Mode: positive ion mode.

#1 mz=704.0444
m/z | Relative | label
320.384 | 7 | 
482.868 | 7 | 
582.024 | 7 | 
602.007 | 12 | 
617.987 | 5 | 
643.886 | 7 | 
644.015 | 100 | C18H18ClF3NO19+ loss of CH4N2O
644.959 | 10 | 
645.023 | 22 | C17H20ClF2N2O20+ loss of C2H2FN
645.990 | 8 | C17H16ClF3NO20+ loss of C2H6N2
Result: C19H22ClF3N3O20+ fits the precursor and fragments; [M+H]+ of C19H21ClF3N3O20. Structure not assigned. It comes off at 2 s.

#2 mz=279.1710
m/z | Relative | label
103.053 | 10 | C8H7+
108.047 | 14 | 
114.060 | 5 | 
120.056 | 15 | 
120.082 | 100 | C8H10N+
121.078 | 5 | 
124.089 | 17 | 
149.022 | 5 | C8H5O3+
156.014 | 7 | 
166.090 | 11 | 
167.080 | 6 | 
203.992 | 5 | 
204.036 | 11 | 
205.102 | 5 | 
Result: Ion C15H23N2O3+, likely [M+H]+ of C15H22N2O3; structure open. Class: Carboxylic acids and derivatives. It comes off at 170 s.

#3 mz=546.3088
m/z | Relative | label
138.024 | 13 | 
156.033 | 100 | C3H10NO4S+
199.149 | 9 | C15H19+
209.134 | 17 | C16H17+
213.165 | 15 | C16H21+
227.144 | 31 | 
227.180 | 15 | C17H23+
238.074 | 25 | C8H16NO5S+
319.242 | 34 | 
320.245 | 8 | 
337.252 | 83 | C24H33O+
338.255 | 21 | 
492.274 | 72 | 
493.280 | 22 | 
Result: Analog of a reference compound (CC(CCC(=O)NC(CS(=O)(=O)O)C(=O)O)C1CCC2C3C(O)CC4CC(O)CCC4(C)C3CC(O)C12C); mass difference -13.9793, +H2 -O. That gives C27H47NO8S ([M+H]+). Likely change: a carbonyl reduced to CH2. It comes off at 252 s.

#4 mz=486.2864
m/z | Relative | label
126.022 | 29 | C2H8NO3S+
147.117 | 21 | C11H15+
161.134 | 21 | 
175.150 | 23 | C10H23S+
187.150 | 19 | C11H23S+
199.148 | 23 | C15H19+
201.165 | 44 | C15H21+
215.185 | 29 | 
217.161 | 18 | C12H25OS+
283.243 | 85 | 
307.239 | 30 | C23H31+
325.252 | 100 | C23H33O+
326.256 | 18 | 
450.267 | 78 | C25H40NO4S+ loss of 2 H2O
Result: [M+H]+ of C25H43NO6S; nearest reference C(CNC(=O)CC(C)C1CCC2C3C(O)CC4CC(O)CCC4(C)C3CCC12C)S(=O)(=O)O, or a close isomer. It comes off at 267 s.

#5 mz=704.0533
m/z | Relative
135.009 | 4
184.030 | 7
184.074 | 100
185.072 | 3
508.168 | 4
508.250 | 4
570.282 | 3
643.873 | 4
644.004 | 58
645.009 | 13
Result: Formula only (level 4): C18H20F3N3O23, [M+H]+. It comes off at 307 s.

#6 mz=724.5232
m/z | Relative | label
131.087 | 12 | C10H11+
133.102 | 15 | C10H13+
146.984 | 24 | C4H4O4P+
203.178 | 13 | C15H23+
266.281 | 23 | 
279.272 | 15 | 
361.273 | 100 | C23H37O3+
362.276 | 18 | 
364.256 | 18 | 
542.491 | 55 | C36H64NO2+
543.491 | 27 | 
544.500 | 14 | 
666.477 | 41 | 
668.487 | 12 | 
Result: Composition C41H75NO7P+; not identified further. Class: Glycerophospholipids. It comes off at 469 s.

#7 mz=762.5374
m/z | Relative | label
146.976 | 12 | 
184.022 | 6 | 
184.074 | 100 | 
185.077 | 8 | 
216.925 | 9 | 
226.951 | 13 | 
352.897 | 6 | 
488.897 | 4 | 
514.456 | 5 | 
579.476 | 8 | 
666.457 | 5 | 
703.386 | 7 | 
703.471 | 18 | C39H69NaO7P+ loss of C3H9N
704.471 | 8 | 
Result: Composition C42H78NNaO7P+; not identified further. Class: Glycerophospholipids. It comes off at 476 s.

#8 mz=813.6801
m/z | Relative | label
167.056 | 12 | 
184.022 | 5 | 
184.073 | 100 | C5H15NO4P+
185.079 | 6 | 
200.954 | 11 | 
225.026 | 6 | C5H10N2O6P+
225.045 | 5 | 
239.095 | 18 | 
285.008 | 6 | 
299.059 | 22 | 
300.067 | 6 | 
355.068 | 22 | 
356.069 | 9 | 
359.026 | 10 | 
Result: Fragments are those of a sphingomyelin. Mass fits SM 42:2;O2, C47H93N2O6P, as [M+H]+. It comes off at 510 s.

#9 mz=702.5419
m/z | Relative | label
158.967 | 3 | 
184.074 | 100 | 
185.079 | 8 | 
226.950 | 22 | 
294.863 | 3 | 
337.276 | 15 | 
362.923 | 3 | 
561.524 | 33 | C37H69O3+
562.456 | 3 | 
562.525 | 13 | 
563.539 | 5 | C37H71O3+
Result: Composition C39H77NO7P+; not identified further. Class: Glycerophospholipids. It comes off at 513 s.

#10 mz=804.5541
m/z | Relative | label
146.984 | 15 | C4H4O4P+
158.966 | 10 | 
184.075 | 100 | 
186.081 | 5 | 
200.953 | 14 | 
226.948 | 23 | 
326.900 | 7 | 
336.918 | 7 | 
378.912 | 5 | 
600.508 | 5 | 
621.486 | 21 | 
622.478 | 8 | 
745.479 | 10 | C43H70O8P+ loss of C3H9N
804.549 | 11 | C46H79NO8P+ precursor
Result: Lipid PC 38:7 (C46H78NO8P, [M+H]+); chains and positions are not fixed. It comes off at 523 s.

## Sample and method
Source given for the study: animalia
Acquired on: maXis
Preparation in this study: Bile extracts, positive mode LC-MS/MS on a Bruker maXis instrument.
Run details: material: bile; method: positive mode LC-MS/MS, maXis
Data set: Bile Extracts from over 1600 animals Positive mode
